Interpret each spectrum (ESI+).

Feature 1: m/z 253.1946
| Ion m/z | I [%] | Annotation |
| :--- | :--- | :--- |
| 95.086 | 5.0 | C7H11+ loss of C12H14 |
| 105.070 | 5.6 | C8H9+ loss of C11H16 |
| 109.102 | 5.1 | C8H13+ loss of C11H12 |
| 143.085 | 7.3 | C11H11+ loss of C8H14 |
| 145.101 | 5.6 | C11H13+ loss of C8H12 |
| 147.117 | 4.3 | C11H15+ loss of C8H10 |
| 157.102 | 6.6 | C12H13+ loss of C7H12 |
| 159.116 | 4.8 | C12H15+ loss of C7H10 |
| 169.101 | 4.6 | C13H13+ loss of C6H12 |
| 171.117 | 6.4 | C13H15+ loss of C6H10 |
| 183.117 | 6.4 | C14H15+ loss of C5H10 |
| 197.132 | 22.5 | C15H17+ loss of C4H8 |
| 211.148 | 9.1 | C16H19+ loss of C3H6 |
| 253.195 | 100.0 | C19H25+ precursor |
What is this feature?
Ion formula C19H25+; adduct and structure open. Elutes at 208 s.

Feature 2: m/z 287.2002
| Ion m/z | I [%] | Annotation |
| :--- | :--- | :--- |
| 95.086 | 26.0 | C7H11+ loss of C12H16O2 |
| 107.086 | 11.0 | C8H11+ loss of C11H16O2 |
| 121.101 | 10.6 | C9H13+ loss of C10H14O2 |
| 133.101 | 9.1 | C10H13+ loss of C9H14O2 |
| 145.101 | 11.5 | C11H13+ loss of C8H14O2 |
| 147.117 | 13.2 | C11H15+ loss of C8H12O2 |
| 159.117 | 11.9 | C12H15+ loss of C7H12O2 |
| 171.117 | 9.7 | C13H15+ loss of C6H12O2 |
| 185.133 | 10.0 | C14H17+ loss of C5H10O2 |
| 213.163 | 9.1 |  |
| 241.195 | 90.0 | C18H25+ loss of CH2O2 |
| 242.199 | 9.4 |  |
| 269.190 | 23.1 | C19H25O+ loss of H2O |
| 287.200 | 100.0 | C19H27O2+ precursor |
What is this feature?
Ion formula C19H27O2+; adduct and structure open. Elutes at 223 s.

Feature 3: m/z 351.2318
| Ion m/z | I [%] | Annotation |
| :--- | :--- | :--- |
| 95.086 | 6.9 | C7H11+ |
| 155.086 | 10.0 | C12H11+ loss of C12H20O2 |
| 157.101 | 85.8 | C12H13+ loss of C12H18O2 |
| 171.117 | 12.8 | C13H15+ loss of C11H16O2 |
| 183.117 | 16.0 | C14H15+ loss of C10H16O2 |
| 195.117 | 21.4 | C15H15+ loss of C9H16O2 |
| 197.132 | 16.0 | C15H17+ loss of C9H14O2 |
| 209.133 | 42.8 | C16H17+ loss of C8H14O2 |
| 211.148 | 10.5 | C16H19+ loss of C8H12O2 |
| 223.148 | 17.1 | C17H19+ loss of C7H12O2 |
| 237.164 | 13.5 | C18H21+ loss of C6H10O2 |
| 251.179 | 8.7 |  |
| 333.220 | 15.3 |  |
| 351.232 | 100.0 | C24H31O2+ precursor |
Which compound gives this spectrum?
Ion formula C24H31O2+; adduct and structure open. Elutes at 231 s.

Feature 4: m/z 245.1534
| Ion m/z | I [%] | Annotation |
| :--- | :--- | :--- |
| 81.070 | 6.0 | C6H9+ loss of C10H12O2 |
| 149.096 | 59.3 | C10H13O+ loss of C6H8O |
| 171.117 | 23.5 | C13H15+ loss of C3H6O2 |
| 185.133 | 6.4 | C14H17+ loss of C2H4O2 |
| 189.127 | 10.2 | C13H17O+ loss of C3H4O |
| 199.149 | 8.9 | C15H19+ loss of CH2O2 |
| 201.128 | 98.7 | C14H17O+ loss of C2H4O |
| 202.131 | 8.8 |  |
| 203.143 | 32.3 | C14H19O+ loss of C2H2O |
| 210.109 | 13.8 |  |
| 212.120 | 5.6 |  |
| 217.159 | 5.1 | C15H21O+ loss of CO |
| 227.143 | 35.1 | C16H19O+ loss of H2O |
| 245.154 | 100.0 | C16H21O2+ precursor |
What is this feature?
Ion formula C16H21O2+; adduct and structure open. Elutes at 240 s.

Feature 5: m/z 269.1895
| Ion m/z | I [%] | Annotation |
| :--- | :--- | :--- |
| 81.071 | 4.6 | C6H9+ loss of C13H16O |
| 95.086 | 8.2 | C7H11+ loss of C12H14O |
| 129.070 | 4.2 | C10H9+ loss of C9H16O |
| 157.101 | 4.3 | C12H13+ loss of C7H12O |
| 169.101 | 4.6 | C13H13+ loss of C6H12O |
| 175.112 | 16.4 | C12H15O+ loss of C7H10 |
| 181.101 | 7.8 | C14H13+ loss of C5H12O |
| 189.127 | 5.9 | C13H17O+ loss of C6H8 |
| 195.117 | 8.0 | C15H15+ loss of C4H10O |
| 209.132 | 9.4 | C16H17+ loss of C3H8O |
| 213.127 | 5.8 | C15H17O+ loss of C4H8 |
| 223.147 | 5.5 |  |
| 251.180 | 20.5 | C19H23+ loss of H2O |
| 269.190 | 100.0 | C19H25O+ precursor |
Best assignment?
Ion formula C19H25O+; adduct and structure open. Elutes at 238 s.

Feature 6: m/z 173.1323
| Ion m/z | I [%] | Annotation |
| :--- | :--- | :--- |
| 79.055 | 3.1 | C6H7+ loss of C7H10 |
| 81.071 | 4.0 | C6H9+ loss of C7H8 |
| 91.055 | 4.0 | C7H7+ loss of C6H10 |
| 93.070 | 2.6 | C7H9+ loss of C6H8 |
| 105.070 | 2.6 | C8H9+ loss of C5H8 |
| 117.070 | 7.1 | C9H9+ loss of C4H8 |
| 119.086 | 5.8 | C9H11+ loss of C4H6 |
| 122.019 | 4.3 |  |
| 131.086 | 23.6 | C10H11+ loss of C3H6 |
| 145.101 | 19.4 | C11H13+ loss of C2H4 |
| 150.014 | 10.3 |  |
| 155.086 | 3.5 |  |
| 158.109 | 10.9 | C12H14+• |
| 173.133 | 100.0 | C13H17+ precursor |
What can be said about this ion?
Ion formula C13H17+; adduct and structure open. Elutes at 241 s.
Chance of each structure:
4,6,7-trimethyl-1,2,3,4-tetrahydronaphthalen-1-ol, Cc1cc2c(cc1C)C(O)CCC2C as [M+H-H2O]+ (5%)
2,2,4,7-tetramethyl-1,3-dihydroinden-1-ol, Cc1ccc(C)c2c1CC(C)(C)C2O as [M+H-H2O]+ (4%)
1,1,6-Trimethyl-1,2-dihydronaphthalene, Cc1ccc2c(c1)C=CCC2(C)C as [M+H]+ (3%)
something else (88%)

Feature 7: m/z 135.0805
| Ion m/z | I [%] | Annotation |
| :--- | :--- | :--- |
| 79.055 | 26.6 | C6H7+ loss of C3H4O |
| 83.882 | 5.1 |  |
| 84.038 | 5.5 |  |
| 91.055 | 20.3 | C7H7+ loss of C2H4O |
| 93.070 | 33.4 | C7H9+ loss of C2H2O |
| 105.070 | 9.7 | C8H9+ loss of CH2O |
| 107.049 | 11.4 | C7H7O+ loss of C2H4 |
| 107.086 | 47.3 | C8H11+ loss of CO |
| 109.056 | 5.4 |  |
| 117.070 | 6.8 | C9H9+ loss of H2O |
| 135.081 | 100.0 | C9H11O+ precursor |
Identity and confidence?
Ion formula C9H11O+; adduct and structure open. Elutes at 225 s.

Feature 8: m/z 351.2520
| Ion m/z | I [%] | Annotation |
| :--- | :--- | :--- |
| 81.071 | 44.1 | C6H9+ |
| 93.070 | 41.0 | C7H9+ |
| 95.086 | 42.1 | C7H11+ |
| 107.086 | 59.2 | C8H11+ |
| 121.101 | 46.5 | C9H13+ |
| 133.101 | 54.2 | C10H13+ |
| 135.117 | 40.1 | C10H15+ |
| 145.101 | 39.3 | C11H13+ |
| 147.117 | 78.8 | C11H15+ |
| 159.117 | 48.1 | C12H15+ loss of C9H20O4 |
| 279.211 | 48.4 |  |
| 297.221 | 97.7 | C21H29O+ loss of 3 H2O |
| 315.232 | 100.0 | C21H31O2+ loss of 2 H2O |
| 333.243 | 64.6 | C21H33O3+ loss of H2O |
Best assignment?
Level 3: related to the [M+H-H2O]+ ion of aphidicolin, CC1(CO)C(O)CCC2(C)C1CCC1CC3CC12CCC3(O)CO, with +CH2O (+30.0106 Da). Ion formula C21H35O4+. The link is tentative. Elutes at 238 s.

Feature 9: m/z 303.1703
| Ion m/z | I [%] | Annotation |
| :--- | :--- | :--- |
| 55.055 | 12.2 | C4H7+ |
| 83.086 | 29.2 | C6H11+ |
| 108.081 | 32.8 | C7H10N+ loss of C10H13NO3 |
| 124.076 | 7.6 | C7H10NO+ loss of C10H13NO2 |
| 126.092 | 57.4 | C7H12NO+ loss of C10H11NO2 |
| 136.076 | 30.4 | C8H10NO+ loss of C9H13NO2 |
| 150.091 | 100.0 | C9H12NO+ loss of C8H11NO2 |
| 178.086 | 53.9 | C10H12NO2+ loss of C7H11NO |
| 180.102 | 36.7 | C10H14NO2+ loss of C7H9NO |
| 233.165 | 8.4 | C14H21N2O+ loss of C3H2O2 |
| 261.160 | 4.8 | C15H21N2O2+ loss of C2H2O |
| 275.175 | 23.4 | C16H23N2O2+ loss of CO |
| 285.159 | 5.4 |  |
| 303.168 | 13.9 | C17H23N2O3+ precursor |
What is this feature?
Ion formula C17H23N2O3+; adduct and structure open. Elutes at 219 s.

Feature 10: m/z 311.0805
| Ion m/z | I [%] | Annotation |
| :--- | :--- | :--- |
| 92.050 | 16.6 | C6H6N+ |
| 108.045 | 31.6 | C6H6NO+ |
| 155.069 | 5.1 |  |
| 156.011 | 63.7 | C6H6NO2S+ loss of C6H9N3O2 |
| 156.077 | 84.4 | C6H10N3O2+ loss of C6H5NO2S |
| 218.023 | 11.9 | C6H8N3O4S+ loss of C6H7N |
| 236.033 | 5.0 |  |
| 245.103 | 16.7 | C12H13N4O2+ loss of H2O2S |
| 311.081 | 100.0 | C12H15N4O4S+ precursor |
What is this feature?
[M+H]+ of Sulfadimethoxine (C12H14N4O4S); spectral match. COc1cc(NS(=O)(=O)c2ccc(N)cc2)nc(OC)n1 Alternative with the same formula: Sulfadoxine (COc1ncnc(NS(=O)(=O)c2ccc(N)cc2)c1OC). Elutes at 217 s.

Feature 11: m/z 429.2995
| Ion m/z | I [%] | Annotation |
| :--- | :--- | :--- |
| 81.070 | 91.8 | C6H9+ |
| 93.070 | 56.8 | C7H9+ |
| 95.086 | 100.0 | C7H11+ |
| 107.086 | 48.5 | C8H11+ |
| 109.101 | 85.1 | C8H13+ |
| 119.085 | 56.6 | C9H11+ |
| 121.101 | 44.3 | C9H13+ |
| 133.101 | 58.8 | C10H13+ |
| 145.100 | 55.2 |  |
| 159.116 | 89.2 |  |
| 161.132 | 49.5 | C12H17+ |
| 180.101 | 47.1 |  |
| 253.193 | 46.0 |  |
| 411.287 | 88.1 |  |
Which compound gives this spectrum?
Ion formula C27H41O4+; adduct and structure open. Elutes at 238 s.

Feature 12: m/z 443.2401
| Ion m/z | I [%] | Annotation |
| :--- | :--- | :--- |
| 69.071 | 2.5 | C5H9+ |
| 81.070 | 2.7 | C6H9+ |
| 95.086 | 2.5 | C7H11+ |
| 107.086 | 2.1 | C8H11+ |
| 109.102 | 3.2 | C8H13+ |
| 140.068 | 3.8 |  |
| 159.117 | 2.2 | C12H15+ |
| 173.096 | 2.2 | C12H13O+ |
| 345.243 | 2.7 | C22H33O3+ loss of C2H3NaO3 |
| 403.247 | 6.3 |  |
| 407.216 | 2.6 |  |
| 425.230 | 32.3 | C24H34NaO5+ loss of H2O |
| 426.233 | 2.5 |  |
| 443.240 | 100.0 | C24H36NaO6+ precursor |
Annotation?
Ion C24H36NaO6+, likely [M+Na]+ of C24H36O6; structure open. Elutes at 237 s.

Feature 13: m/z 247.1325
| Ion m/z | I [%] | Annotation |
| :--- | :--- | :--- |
| 99.045 | 48.2 | C5H7O2+ loss of C10H12O |
| 101.060 | 20.3 | C5H9O2+ loss of C10H10O |
| 119.086 | 19.5 | C9H11+ loss of C6H8O3 |
| 133.065 | 18.4 | C9H9O+ loss of C6H10O2 |
| 145.065 | 25.2 | C10H9O+ loss of C5H10O2 |
| 159.117 | 33.3 | C12H15+ loss of C3H4O3 |
| 169.101 | 17.2 | C13H13+ loss of C2H6O3 |
| 183.117 | 14.5 | C14H15+ loss of CH2O2 + H2O |
| 185.096 | 32.5 | C13H13O+ loss of C2H6O2 |
| 187.112 | 70.1 | C13H15O+ loss of C2H4O2 |
| 201.127 | 57.0 | C14H17O+ loss of CH2O2 |
| 211.112 | 15.3 | C15H15O+ loss of 2 H2O |
| 229.122 | 100.0 | C15H17O2+ loss of H2O |
| 247.133 | 54.2 | C15H19O3+ precursor |
Best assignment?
Ion formula C15H19O3+; adduct and structure open. Elutes at 238 s.

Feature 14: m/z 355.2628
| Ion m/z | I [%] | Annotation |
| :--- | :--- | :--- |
| 81.071 | 13.1 | C6H9+ |
| 93.071 | 9.0 | C7H9+ |
| 95.086 | 8.2 | C7H11+ |
| 107.086 | 9.2 | C8H11+ |
| 119.086 | 8.9 | C9H11+ |
| 133.101 | 10.5 | C10H13+ |
| 145.101 | 15.0 | C11H13+ |
| 147.117 | 10.6 | C11H15+ |
| 159.117 | 14.3 | C12H15+ loss of C12H20O2 |
| 161.133 | 10.4 | C12H17+ loss of C12H18O2 |
| 173.133 | 11.2 | C13H17+ loss of C11H18O2 |
| 199.148 | 11.8 | C15H19+ loss of C9H16O2 |
| 213.165 | 10.3 | C16H21+ loss of C8H14O2 |
| 355.263 | 100.0 | C24H35O2+ precursor |
Annotation?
Ion formula C24H35O2+; adduct and structure open. Class: Steroids and steroid derivatives. Elutes at 232 s.

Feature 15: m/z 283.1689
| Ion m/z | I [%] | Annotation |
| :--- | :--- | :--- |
| 95.086 | 11.5 | C7H11+ loss of C12H12O2 |
| 131.086 | 13.1 | C10H11+ loss of C9H12O2 |
| 143.086 | 16.0 | C11H11+ loss of C8H12O2 |
| 155.086 | 6.9 | C12H11+ loss of C7H12O2 |
| 169.101 | 6.3 | C13H13+ loss of C6H10O2 |
| 181.101 | 12.9 | C14H13+ loss of C5H10O2 |
| 189.091 | 22.6 | C12H13O2+ loss of C7H10 |
| 195.116 | 10.3 |  |
| 203.107 | 12.7 | C13H15O2+ loss of C6H8 |
| 210.140 | 7.3 | C16H18+• |
| 213.092 | 8.4 | C14H13O2+ loss of C5H10 |
| 227.108 | 13.3 | C15H15O2+ loss of C4H8 |
| 237.164 | 42.6 | C18H21+ loss of CH2O2 |
| 283.169 | 100.0 | C19H23O2+ precursor |
Best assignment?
Ion formula C19H23O2+; adduct and structure open. Elutes at 239 s.

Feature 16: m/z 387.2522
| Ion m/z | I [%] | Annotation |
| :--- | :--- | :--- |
| 107.086 | 11.5 | C8H11+ |
| 111.081 | 10.8 | C7H11O+ |
| 119.086 | 11.4 | C9H11+ |
| 145.101 | 10.2 | C11H13+ |
| 157.101 | 16.0 | C12H13+ |
| 159.117 | 9.7 | C12H15+ |
| 209.133 | 28.2 | C16H17+ loss of C8H18O4 |
| 223.148 | 10.2 | C17H19+ loss of C7H16O4 |
| 227.143 | 21.1 | C16H19O+ loss of C8H16O3 |
| 315.211 | 14.4 | C24H27+ loss of H8O4 |
| 333.222 | 36.8 | C24H29O+ loss of 3 H2O |
| 351.232 | 66.7 | C24H31O2+ loss of 2 H2O |
| 369.242 | 67.2 | C24H33O3+ loss of H2O |
| 387.253 | 100.0 | C24H35O4+ precursor |
Annotation?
Ion formula C24H35O4+; adduct and structure open. Class: Steroids and steroid derivatives. Elutes at 241 s.

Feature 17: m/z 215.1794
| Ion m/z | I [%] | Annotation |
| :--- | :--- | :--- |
| 81.071 | 13.6 | C6H9+ loss of C10H14 |
| 95.086 | 5.9 | C7H11+ loss of C9H12 |
| 105.070 | 7.3 | C8H9+ loss of C8H14 |
| 107.086 | 5.5 | C8H11+ loss of C8H12 |
| 119.086 | 7.8 | C9H11+ loss of C7H12 |
| 131.086 | 5.4 | C10H11+ loss of C6H12 |
| 133.101 | 13.8 | C10H13+ loss of C6H10 |
| 135.117 | 5.0 | C10H15+ loss of C6H8 |
| 145.101 | 11.7 | C11H13+ loss of C5H10 |
| 147.117 | 6.9 | C11H15+ loss of C5H8 |
| 157.026 | 5.5 |  |
| 159.117 | 30.6 | C12H15+ loss of C4H8 |
| 173.133 | 5.4 | C13H17+ loss of C3H6 |
| 215.180 | 100.0 | C16H23+ precursor |
Identity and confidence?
Ion formula C16H23+; adduct and structure open. Elutes at 227 s.

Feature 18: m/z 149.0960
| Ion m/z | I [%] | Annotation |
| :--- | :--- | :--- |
| 79.055 | 9.4 | C6H7+ loss of C4H6O |
| 81.070 | 4.5 | C6H9+ loss of C4H4O |
| 91.055 | 6.7 | C7H7+ loss of C3H6O |
| 93.070 | 22.4 | C7H9+ loss of C3H4O |
| 105.070 | 12.3 | C8H9+ loss of C2H4O |
| 107.086 | 8.4 | C8H11+ loss of C2H2O |
| 121.029 | 7.9 |  |
| 121.065 | 2.9 | C8H9O+ loss of C2H4 |
| 121.101 | 22.5 | C9H13+ loss of CO |
| 122.019 | 3.6 |  |
| 125.961 | 3.8 |  |
| 131.049 | 4.0 |  |
| 131.086 | 4.6 | C10H11+ loss of H2O |
| 149.096 | 100.0 | C10H13O+ precursor |
Identity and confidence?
Ion formula C10H13O+; adduct and structure open. Elutes at 222 s.

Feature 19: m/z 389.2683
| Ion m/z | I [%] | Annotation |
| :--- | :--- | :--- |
| 81.071 | 16.0 | C6H9+ |
| 93.070 | 17.7 | C7H9+ |
| 95.086 | 33.8 | C7H11+ |
| 107.086 | 15.8 | C8H11+ |
| 121.102 | 16.8 | C9H13+ |
| 123.081 | 17.9 | C8H11O+ |
| 145.101 | 14.7 | C11H13+ |
| 157.101 | 15.4 | C12H13+ |
| 159.117 | 16.5 | C12H15+ |
| 211.148 | 15.5 | C16H19+ loss of C8H18O4 |
| 335.236 | 28.0 |  |
| 353.248 | 100.0 | C24H33O2+ loss of 2 H2O |
| 371.258 | 86.6 | C24H35O3+ loss of H2O |
| 389.271 | 21.5 | C24H37O4+ precursor |
Identity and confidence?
Ion formula C24H37O4+; adduct and structure open. Class: Steroids and steroid derivatives. Elutes at 218 s.

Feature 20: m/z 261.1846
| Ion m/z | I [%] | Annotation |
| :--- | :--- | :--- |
| 81.070 | 6.4 | C6H9+ loss of C11H16O2 |
| 83.086 | 9.0 | C6H11+ loss of C11H14O2 |
| 95.086 | 5.9 | C7H11+ loss of C10H14O2 |
| 133.101 | 16.6 | C10H13+ loss of C7H12O2 |
| 145.101 | 8.8 | C11H13+ loss of C6H12O2 |
| 147.116 | 10.8 | C11H15+ loss of C6H10O2 |
| 159.117 | 44.6 | C12H15+ loss of C5H10O2 |
| 179.107 | 7.5 | C11H15O2+ loss of C6H10 |
| 185.133 | 5.4 | C14H17+ loss of C3H8O2 |
| 187.148 | 7.8 | C14H19+ loss of C3H6O2 |
| 215.180 | 100.0 | C16H23+ loss of CH2O2 |
| 216.183 | 8.6 |  |
| 243.174 | 15.9 | C17H23O+ loss of H2O |
| 261.185 | 49.0 | C17H25O2+ precursor |
What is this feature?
Ion C17H25O2+, likely [M+H]+ of C17H24O2; structure open. Elutes at 227 s.

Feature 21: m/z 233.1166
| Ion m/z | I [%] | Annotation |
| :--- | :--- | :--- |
| 81.071 | 16.5 | C6H9+ loss of C8H8O3 |
| 97.066 | 11.3 | C6H9O+ loss of C8H8O2 |
| 109.065 | 14.1 | C7H9O+ loss of C7H8O2 |
| 127.076 | 10.3 | C7H11O2+ loss of C7H6O |
| 137.060 | 53.9 | C8H9O2+ loss of C6H8O |
| 145.102 | 10.1 | C11H13+ loss of C3H4O3 |
| 159.118 | 8.7 | C12H15+ loss of C2H2O3 |
| 163.076 | 11.3 | C10H11O2+ loss of C4H6O |
| 177.091 | 14.3 | C11H13O2+ loss of C3H4O |
| 189.091 | 100.0 | C12H13O2+ loss of C2H4O |
| 191.107 | 17.8 | C12H15O2+ loss of C2H2O |
| 215.107 | 75.6 | C14H15O2+ loss of H2O |
| 215.180 | 15.1 |  |
| 233.117 | 66.2 | C14H17O3+ precursor |
What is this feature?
Ion formula C14H17O3+; adduct and structure open. Elutes at 232 s.

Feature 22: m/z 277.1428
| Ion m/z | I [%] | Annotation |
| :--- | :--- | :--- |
| 81.071 | 12.6 | C6H9+ loss of C10H12O4 |
| 93.071 | 8.4 | C7H9+ loss of C9H12O4 |
| 95.086 | 10.7 | C7H11+ loss of C9H10O4 |
| 105.070 | 9.6 | C8H9+ loss of C8H12O4 |
| 107.086 | 14.1 | C8H11+ loss of C8H10O4 |
| 135.081 | 15.9 | C9H11O+ loss of C7H10O3 |
| 135.117 | 11.0 | C10H15+ loss of C6H6O4 |
| 137.060 | 11.8 | C8H9O2+ loss of C8H12O2 |
| 163.075 | 100.0 | C10H11O2+ loss of C6H10O2 |
| 165.091 | 8.1 | C10H13O2+ loss of C6H8O2 |
| 171.118 | 8.9 | C13H15+ loss of C3H6O4 |
| 231.139 | 24.7 | C15H19O2+ loss of CH2O2 |
| 259.133 | 27.3 | C16H19O3+ loss of H2O |
| 277.143 | 43.5 | C16H21O4+ precursor |
Best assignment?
Ion formula C16H21O4+; adduct and structure open. Elutes at 215 s.

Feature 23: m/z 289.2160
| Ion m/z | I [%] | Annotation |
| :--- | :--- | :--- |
| 81.071 | 22.1 | C6H9+ |
| 95.086 | 25.9 | C7H11+ loss of C12H18O2 |
| 107.086 | 17.4 | C8H11+ loss of C11H18O2 |
| 133.102 | 15.4 | C10H13+ loss of C9H16O2 |
| 145.101 | 21.8 | C11H13+ loss of C8H16O2 |
| 147.117 | 20.6 | C11H15+ loss of C8H14O2 |
| 159.117 | 19.0 | C12H15+ loss of C7H14O2 |
| 161.132 | 34.5 | C12H17+ loss of C7H12O2 |
| 197.133 | 20.5 |  |
| 213.163 | 26.6 | C16H21+ loss of C3H8O2 |
| 229.122 | 21.7 |  |
| 253.195 | 79.3 | C19H25+ loss of 2 H2O |
| 271.206 | 100.0 | C19H27O+ loss of H2O |
| 289.215 | 65.4 | C19H29O2+ precursor |
Identity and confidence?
Ion formula C19H29O2+; adduct and structure open. Elutes at 208 s.
Chance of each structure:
CC12CC(O)C3C(CCC4CC(O)CCC43C)C1CCC2=O as [M+H-H2O]+ (17%)
Dehydroepiandrosterone, CC12CCC3C(CC=C4CC(O)CCC43C)C1CCC2=O as [M+H]+ (13%)
CC12CC(=O)C3C(CCC4CCCCC43C)C1CCC2=O as [M+H]+ (8%)
CC12CCCC1C1CCC3CC(=O)CCC3(C)C1C(=O)C2 as [M+H]+ (in silico) (3%)
something else (59%)

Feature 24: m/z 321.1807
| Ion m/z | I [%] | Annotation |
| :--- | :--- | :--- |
| 55.055 | 10.4 | C4H7+ |
| 83.086 | 21.4 | C6H11+ |
| 108.081 | 55.6 | C7H10N+ |
| 126.092 | 49.2 | C7H12NO+ loss of C10H13NO3 |
| 136.076 | 17.8 | C8H10NO+ loss of C9H15NO3 |
| 150.091 | 76.5 | C9H12NO+ loss of C8H13NO3 |
| 168.102 | 100.0 | C9H14NO2+ loss of C8H11NO2 |
| 178.086 | 52.4 | C10H12NO2+ loss of C7H13NO2 |
| 196.097 | 25.9 | C10H14NO3+ loss of C7H11NO |
| 233.165 | 5.7 | C14H21N2O+ loss of C3H4O3 |
| 275.175 | 27.8 | C16H23N2O2+ loss of CH2O2 |
| 293.186 | 8.4 | C16H25N2O3+ loss of CO |
| 303.170 | 25.4 | C17H23N2O3+ loss of H2O |
| 321.181 | 7.7 | C17H25N2O4+ precursor |
What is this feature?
Ion C17H25N2O4+, likely [M+H]+ of C17H24N2O4; structure open. Elutes at 219 s.

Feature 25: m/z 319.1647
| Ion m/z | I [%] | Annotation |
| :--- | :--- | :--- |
| 124.076 | 5.0 | C7H10NO+ loss of C10H13NO3 |
| 148.076 | 95.0 | C9H10NO+ loss of C8H13NO3 |
| 149.096 | 6.9 | C10H13O+ loss of C7H10N2O3 |
| 166.086 | 100.0 | C9H12NO2+ loss of C8H11NO2 |
| 176.071 | 4.2 | C10H10NO2+ loss of C7H13NO2 |
| 189.127 | 4.3 | C13H17O+ loss of C4H6N2O3 |
| 194.081 | 64.8 | C10H12NO3+ loss of C7H11NO |
| 194.118 | 4.3 | C11H16NO2+ loss of C6H7NO2 |
| 273.160 | 22.7 | C16H21N2O2+ loss of CH2O2 |
| 301.153 | 12.0 |  |
Which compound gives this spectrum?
Ion C17H23N2O4+, likely [M+H]+ of C17H22N2O4; structure open. Elutes at 217 s.

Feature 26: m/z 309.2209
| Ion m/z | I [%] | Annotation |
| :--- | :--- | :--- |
| 159.117 | 8.8 | C12H15+ loss of C10H14O |
| 185.133 | 10.2 | C14H17+ loss of C8H12O |
| 197.133 | 4.9 | C15H17+ loss of C7H12O |
| 208.125 | 5.2 | C16H16+• |
| 211.148 | 7.9 | C16H19+ loss of C6H10O |
| 213.163 | 6.2 |  |
| 225.164 | 5.6 | C17H21+ loss of C5H8O |
| 235.148 | 12.5 | C18H19+ loss of C4H10O |
| 249.164 | 5.5 | C19H21+ loss of C3H8O |
| 251.179 | 20.9 | C19H23+ loss of C3H6O |
| 253.195 | 9.9 | C19H25+ loss of C3H4O |
| 281.226 | 18.4 | C21H29+ loss of CO |
| 291.211 | 27.0 | C22H27+ loss of H2O |
| 309.221 | 100.0 | C22H29O+ precursor |
Annotation?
Ion formula C22H29O+; adduct and structure open. Elutes at 242 s.

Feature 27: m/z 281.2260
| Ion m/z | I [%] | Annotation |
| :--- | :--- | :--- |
| 81.070 | 8.4 | C6H9+ |
| 109.102 | 6.4 | C8H13+ loss of C13H16 |
| 133.101 | 5.9 | C10H13+ loss of C11H16 |
| 145.101 | 5.3 | C11H13+ loss of C10H16 |
| 157.101 | 7.0 | C12H13+ loss of C9H16 |
| 159.117 | 6.5 | C12H15+ loss of C9H14 |
| 171.116 | 6.8 | C13H15+ loss of C8H14 |
| 173.133 | 4.8 | C13H17+ loss of C8H12 |
| 185.132 | 10.0 | C14H17+ loss of C7H12 |
| 199.147 | 7.4 |  |
| 211.148 | 10.8 | C16H19+ loss of C5H10 |
| 225.163 | 9.1 |  |
| 239.179 | 5.0 | C18H23+ loss of C3H6 |
| 281.226 | 100.0 | C21H29+ precursor |
Best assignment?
Ion formula C21H29+; adduct and structure open. Elutes at 237 s.

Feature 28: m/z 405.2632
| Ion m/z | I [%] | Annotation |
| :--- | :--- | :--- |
| 93.070 | 16.4 | C7H9+ |
| 95.086 | 19.3 | C7H11+ |
| 119.086 | 18.7 | C9H11+ |
| 123.081 | 15.6 | C8H11O+ |
| 145.101 | 19.3 | C11H13+ |
| 209.133 | 37.2 | C16H17+ loss of C8H20O5 |
| 227.143 | 24.7 | C16H19O+ loss of C8H18O4 |
| 245.154 | 18.6 | C16H21O2+ loss of C8H16O3 |
| 315.211 | 23.4 | C24H27+ loss of H10O5 |
| 333.221 | 63.2 | C24H29O+ loss of H8O4 |
| 351.232 | 100.0 | C24H31O2+ loss of 3 H2O |
| 369.243 | 78.0 | C24H33O3+ loss of 2 H2O |
| 387.253 | 88.2 | C24H35O4+ loss of H2O |
| 405.265 | 41.1 | C24H37O5+ precursor |
What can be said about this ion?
Ion C24H37O5+, likely [M+H]+ of C24H36O5; structure open. Class: Steroids and steroid derivatives. Elutes at 242 s.
Chance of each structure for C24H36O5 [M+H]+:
12alpha-hydroxy-3,7-diketocholanic acid, CC(CCC(=O)O)C1CCC2C3C(=O)CC4CC(=O)CCC4(C)C3CC(O)C12C (15%)
3alpha,12alpha-Dihydroxy-6-oxo-5beta-chol-7-en-24-oic Acid, CC(CCC(=O)O)C1CCC2C3=CC(=O)C4CC(O)CCC4(C)C3CC(O)C21C (9%)
6,7-diketolithocholic acid, CC(CCC(=O)O)C1CCC2C3C(=O)C(=O)C4CC(O)CCC4(C)C3CCC12C (4%)
3alpha-Hydroxy-1,7-dioxo-5beta-cholan-24-oic Acid, CC(CCC(=O)O)C1CCC2C3C(=O)CC4CC(O)CC(=O)C4(C)C3CCC12C (4%)
2beta,3beta-Dihydroxy-6-oxo-5alpha-chol-7-en-24-oic acid, CC(CCC(=O)O)C1CCC2C3=CC(=O)C4CC(O)C(O)CC4(C)C3CCC21C (3%)
something else (65%)

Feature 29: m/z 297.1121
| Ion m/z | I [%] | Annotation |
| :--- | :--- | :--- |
| 105.070 | 5.0 | C8H9+ loss of C10H8O4 |
| 107.049 | 4.3 | C7H7O+ loss of C11H10O3 |
| 133.065 | 100.0 | C9H9O+ loss of C9H8O3 |
| 134.068 | 4.6 |  |
| 149.060 | 6.4 | C9H9O2+ loss of C9H8O2 |
| 165.055 | 13.5 | C9H9O3+ loss of C9H8O |
| 279.101 | 8.2 |  |
| 279.211 | 4.4 |  |
| 297.113 | 25.8 | C18H17O4+ precursor |
Which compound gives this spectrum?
Level 3: related to the [M+H-H2O]+ ion of Enterolactone, O=C1OCC(Cc2cccc(O)c2)C1Cc1cccc(O)c1, with +O (+15.9949 Da). That gives C18H17O4+. Probably an extra oxygen (hydroxylated or oxidized form); the site is not known. The link is tentative. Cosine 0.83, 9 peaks. Elutes at 214 s.

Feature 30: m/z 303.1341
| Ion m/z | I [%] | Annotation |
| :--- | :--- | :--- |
| 119.086 | 4.9 | C9H11+ loss of C7H8N2O4 |
| 124.076 | 16.9 | C7H10NO+ loss of C9H9NO3 |
| 138.091 | 4.5 | C8H12NO+ loss of C8H7NO3 |
| 180.102 | 64.4 | C10H14NO2+ loss of C6H5NO2 |
| 212.108 | 4.6 | C14H14NO+ loss of C2H5NO3 |
| 229.134 | 17.2 | C14H17N2O+ loss of C2H2O3 |
| 243.113 | 7.7 | C14H15N2O2+ loss of C2H4O2 |
| 257.128 | 100.0 | C15H17N2O2+ loss of CH2O2 |
| 258.133 | 4.9 |  |
| 285.123 | 24.9 |  |
| 303.134 | 10.8 | C16H19N2O4+ precursor |
What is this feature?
Ion C16H19N2O4+, likely [M+H]+ of C16H18N2O4; structure open. Elutes at 213 s.
Chance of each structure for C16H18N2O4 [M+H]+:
C=CC1=C(C)C(=CC2=C(C)C(CCC(=O)O)C(=O)N2)NC1=O (17%)
something else (83%)

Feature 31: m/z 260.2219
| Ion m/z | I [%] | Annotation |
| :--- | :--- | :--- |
| 81.070 | 9.2 | C6H9+ loss of C8H21NO3 |
| 86.097 | 38.5 | C5H12N+ loss of C9H18O3 |
| 95.086 | 6.7 | C7H11+ loss of C7H19NO3 |
| 105.070 | 9.1 | C8H9+ loss of C6H21NO3 |
| 114.092 | 5.7 | C6H12NO+ loss of C8H18O2 |
| 120.081 | 100.0 | C8H10N+ loss of C6H20O3 |
| 133.101 | 6.1 | C10H13+ loss of C4H17NO3 |
| 144.044 | 6.5 |  |
| 188.143 | 20.0 |  |
| 216.138 | 14.7 |  |
| 224.201 | 25.5 | C14H26NO+ loss of 2 H2O |
| 233.165 | 7.3 |  |
| 242.212 | 37.1 | C14H28NO2+ loss of H2O |
| 260.223 | 14.3 | C14H30NO3+ precursor |
What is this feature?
Ion formula C14H30NO3+; adduct and structure open. Elutes at 213 s.

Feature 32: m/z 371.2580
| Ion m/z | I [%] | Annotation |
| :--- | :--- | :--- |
| 81.071 | 12.1 | C6H9+ |
| 95.086 | 14.2 | C7H11+ |
| 107.086 | 11.6 | C8H11+ |
| 133.101 | 12.3 | C10H13+ |
| 147.117 | 11.9 | C11H15+ |
| 157.101 | 21.3 | C12H13+ |
| 159.117 | 13.8 | C12H15+ |
| 171.117 | 13.4 | C13H15+ |
| 211.149 | 18.0 | C16H19+ loss of C8H16O3 |
| 229.159 | 12.0 | C16H21O+ loss of C8H14O2 |
| 317.227 | 11.8 | C24H29+ loss of 3 H2O |
| 335.237 | 30.9 | C24H31O+ loss of 2 H2O |
| 353.247 | 84.2 | C24H33O2+ loss of H2O |
| 371.259 | 100.0 | C24H35O3+ precursor |
Annotation?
Ion formula C24H35O3+; adduct and structure open. Class: Steroids and steroid derivatives. Elutes at 220 s.

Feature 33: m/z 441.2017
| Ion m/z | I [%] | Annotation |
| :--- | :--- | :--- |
| 145.029 | 21.9 | C9H5O2+ |
| 177.055 | 100.0 | C10H9O3+ feruloyl acylium |
| 178.058 | 4.1 |  |
| 265.155 | 24.7 | C14H21N2O3+ (*NCCCCNC(=O)C=Cc1ccc(O)c(OC)c1) |
Best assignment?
Putatively Diferuloyl putrescine (C24H28N2O6, [M+H]+): COc1cc(C=CC(=O)NCCCCNC(=O)C=Cc2ccc(O)c(OC)c2)ccc1O. Belongs to Phenols. Elutes at 226 s.

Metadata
Organism: Rattus norvegicus
Mass spectrometer: Q Exactive
Sleep: sleep deprivation
Method: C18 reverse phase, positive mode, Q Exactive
Time: time point 3
Material: feces
Latitude and longitude as deposited: 42.06 N, 87.67 W
Extract: methanol-water methanol-water (1:1)
Treatment: control diet
Strain: Sprague Dawley
Data set: ONR Primary - Stool and Plasma
Tags: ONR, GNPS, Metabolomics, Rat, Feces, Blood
